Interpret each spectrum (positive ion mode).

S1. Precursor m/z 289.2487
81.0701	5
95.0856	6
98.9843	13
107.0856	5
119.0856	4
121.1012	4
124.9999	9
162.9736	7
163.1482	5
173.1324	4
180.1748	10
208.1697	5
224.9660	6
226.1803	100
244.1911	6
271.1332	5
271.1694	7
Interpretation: Ion formula C15H33N2O3+; adduct and structure open. This ion alone may not settle the call. Eluted at 7.5 min.
Assigned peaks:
- 81.0701 C6H9+
- 95.0856 C7H11+ (loss of C8H22N2O3)
- 107.0856 C8H11+ (loss of C7H22N2O3)
- 119.0856 C9H11+ (loss of C6H22N2O3)
- 121.1012 C9H13+ (loss of C6H20N2O3)
- 163.1482 C12H19+ (loss of C3H14N2O3)
- 180.1748 C12H22N+ (loss of C3H11NO3)
- 208.1697 C13H22NO+ (loss of C2H11NO2)
- 226.1803 C13H24NO2+ (loss of C2H9NO)
- 244.1911 C13H26NO3+ (loss of C2H7N)

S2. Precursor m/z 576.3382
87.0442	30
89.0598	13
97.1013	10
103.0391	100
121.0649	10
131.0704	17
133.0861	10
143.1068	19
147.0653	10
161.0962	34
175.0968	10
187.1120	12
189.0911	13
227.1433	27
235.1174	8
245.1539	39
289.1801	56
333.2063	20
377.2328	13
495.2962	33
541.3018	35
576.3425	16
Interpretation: Ion C28H50NO11+, likely [M+NH4]+ of C28H46O11; structure open. Eluted at 8.5 min.
Assigned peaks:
- 87.0442 C4H7O2+
- 89.0598 C4H9O2+
- 97.1013 C7H13+
- 103.0391 C4H7O3+
- 121.0649 C8H9O+
- 131.0704 C6H11O3+
- 133.0861 C6H13O3+
- 143.1068 C8H15O2+
- 147.0653 C6H11O4+
- 161.0962 C11H13O+
- 175.0968 C8H15O4+
- 187.1120 C13H15O+
- 189.0911 C12H13O2+
- 227.1433 C16H19O+
- 235.1174 C10H19O6+
- 245.1539 C16H21O2+
- 289.1801 C18H25O3+
- 495.2962 C27H43O8+ (loss of CH7NO3)
- 541.3018 C28H45O10+ (loss of H2O + NH3)
- 576.3425 C28H50NO11+ precursor

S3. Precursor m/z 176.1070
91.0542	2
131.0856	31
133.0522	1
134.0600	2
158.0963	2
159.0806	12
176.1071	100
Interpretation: Ion formula C11H14NO+; adduct and structure open. Eluted at 6.5 min.
Assigned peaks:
- 91.0542 C7H7+ (loss of C4H7NO)
- 131.0856 C10H11+ (loss of CH3NO)
- 134.0600 C8H8NO+ (loss of C3H6)
- 158.0963 C11H12N+ (loss of H2O)
- 159.0806 C11H11O+ (loss of NH3)
- 176.1071 C11H14NO+ precursor

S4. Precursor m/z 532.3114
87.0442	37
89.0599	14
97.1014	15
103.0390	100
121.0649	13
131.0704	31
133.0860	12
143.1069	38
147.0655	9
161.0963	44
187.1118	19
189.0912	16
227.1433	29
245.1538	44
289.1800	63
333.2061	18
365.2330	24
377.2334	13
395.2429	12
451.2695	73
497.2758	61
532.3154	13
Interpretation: Ion C26H46NO10+, likely [M+NH4]+ of C26H42O10; structure open. Eluted at 8.5 min.
Assigned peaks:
- 87.0442 C4H7O2+
- 89.0599 C4H9O2+
- 97.1014 C7H13+
- 103.0390 C4H7O3+
- 121.0649 C8H9O+
- 131.0704 C6H11O3+
- 133.0860 C6H13O3+
- 143.1069 C8H15O2+
- 147.0655 C6H11O4+
- 161.0963 C11H13O+
- 187.1118 C13H15O+
- 189.0912 C12H13O2+
- 227.1433 C16H19O+
- 245.1538 C16H21O2+
- 289.1800 C18H25O3+
- 365.2330 C21H33O5+ (loss of C5H13NO5)
- 395.2429 C22H35O6+ (loss of C4H11NO4)
- 451.2695 C25H39O7+ (loss of CH7NO3)
- 497.2758 C26H41O9+ (loss of H2O + NH3)
- 532.3154 C26H46NO10+ precursor

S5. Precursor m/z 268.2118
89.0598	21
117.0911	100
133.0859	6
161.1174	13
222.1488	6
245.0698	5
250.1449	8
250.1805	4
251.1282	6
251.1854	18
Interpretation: Ion C12H30NO5+, likely [M+NH4]+ of C12H26O5; structure open. Eluted at 5.4 min.
Assigned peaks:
- 89.0598 C4H9O2+ (loss of C8H21NO3)
- 117.0911 C6H13O2+ (loss of C6H17NO3)
- 133.0859 C6H13O3+ (loss of C6H17NO2)
- 251.1854 C12H27O5+ (loss of NH3)
Possible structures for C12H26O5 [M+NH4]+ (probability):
- 0.27 3,6,9,12,15-Pentaoxaheptadecane, CCOCCOCCOCCOCCOCC
- 0.73 none of these

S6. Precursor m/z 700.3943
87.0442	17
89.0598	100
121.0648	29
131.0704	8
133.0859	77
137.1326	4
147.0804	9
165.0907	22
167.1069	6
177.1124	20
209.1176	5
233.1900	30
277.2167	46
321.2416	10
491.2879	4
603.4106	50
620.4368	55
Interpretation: Ion formula C32H62NO13S+; adduct and structure open. Eluted at 11.9 min.
Assigned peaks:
- 87.0442 C4H7O2+
- 89.0598 C4H9O2+
- 121.0648 C8H9O+
- 131.0704 C6H11O3+
- 133.0859 C6H13O3+
- 137.1326 C10H17+
- 147.0804 C10H11O+
- 165.0907 C10H13O2+
- 167.1069 C10H15O2+
- 177.1124 C8H17O4+
- 209.1176 C12H17O3+
- 233.1900 C16H25O+
- 277.2167 C18H29O2+
- 321.2416 C20H33O3+
- 603.4106 C32H59O10+ (loss of H3NO3S)
- 620.4368 C32H62NO10+ (loss of SO3)

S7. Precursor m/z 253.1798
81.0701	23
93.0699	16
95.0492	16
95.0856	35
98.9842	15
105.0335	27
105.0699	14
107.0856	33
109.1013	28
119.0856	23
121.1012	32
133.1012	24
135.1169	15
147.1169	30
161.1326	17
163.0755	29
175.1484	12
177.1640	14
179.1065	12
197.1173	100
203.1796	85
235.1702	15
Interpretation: Level 3: related to the [M+H]+ ion of b-Caryophyllene oxide, C=C1CCC2OC2(C)CCC2C1CC2(C)C, with +O2 (+31.9898 Da). That gives C15H24O3 ([M+H]+). The link is tentative. Eluted at 9.6 min.
Assigned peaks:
- 81.0701 C6H9+ (loss of C9H16O3)
- 93.0699 C7H9+ (loss of C8H16O3)
- 95.0856 C7H11+ (loss of C8H14O3)
- 105.0699 C8H9+ (loss of C7H16O3)
- 107.0856 C8H11+ (loss of C7H14O3)
- 109.1013 C8H13+ (loss of C7H12O3)
- 119.0856 C9H11+ (loss of C6H14O3)
- 121.1012 C9H13+ (loss of C6H12O3)
- 133.1012 C10H13+ (loss of C5H12O3)
- 135.1169 C10H15+ (loss of C5H10O3)
- 147.1169 C11H15+ (loss of C4H10O3)
- 161.1326 C12H17+ (loss of C3H8O3)
- 175.1484 C13H19+ (loss of C2H6O3)
- 177.1640 C13H21+ (loss of C2H4O3)
- 179.1065 C11H15O2+ (loss of C4H10O)
- 197.1173 C11H17O3+ (loss of C4H8)
- 235.1702 C15H23O2+ (loss of H2O)

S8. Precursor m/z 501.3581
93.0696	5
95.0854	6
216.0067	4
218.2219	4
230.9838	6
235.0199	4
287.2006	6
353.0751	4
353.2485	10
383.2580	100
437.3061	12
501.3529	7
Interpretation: Ion formula C31H49O5+; adduct and structure open. Eluted at 11.9 min.
Assigned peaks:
- 93.0696 C7H9+
- 95.0854 C7H11+
- 287.2006 C19H27O2+
- 353.2485 C24H33O2+ (loss of C7H16O3)
- 383.2580 C25H35O3+ (loss of C6H14O2)
- 437.3061 C29H41O3+ (loss of C2H8O2)
- 501.3529 C31H49O5+ precursor

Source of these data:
Source given for the study: environmental samples
Acquired on: Q Exactive
Preparation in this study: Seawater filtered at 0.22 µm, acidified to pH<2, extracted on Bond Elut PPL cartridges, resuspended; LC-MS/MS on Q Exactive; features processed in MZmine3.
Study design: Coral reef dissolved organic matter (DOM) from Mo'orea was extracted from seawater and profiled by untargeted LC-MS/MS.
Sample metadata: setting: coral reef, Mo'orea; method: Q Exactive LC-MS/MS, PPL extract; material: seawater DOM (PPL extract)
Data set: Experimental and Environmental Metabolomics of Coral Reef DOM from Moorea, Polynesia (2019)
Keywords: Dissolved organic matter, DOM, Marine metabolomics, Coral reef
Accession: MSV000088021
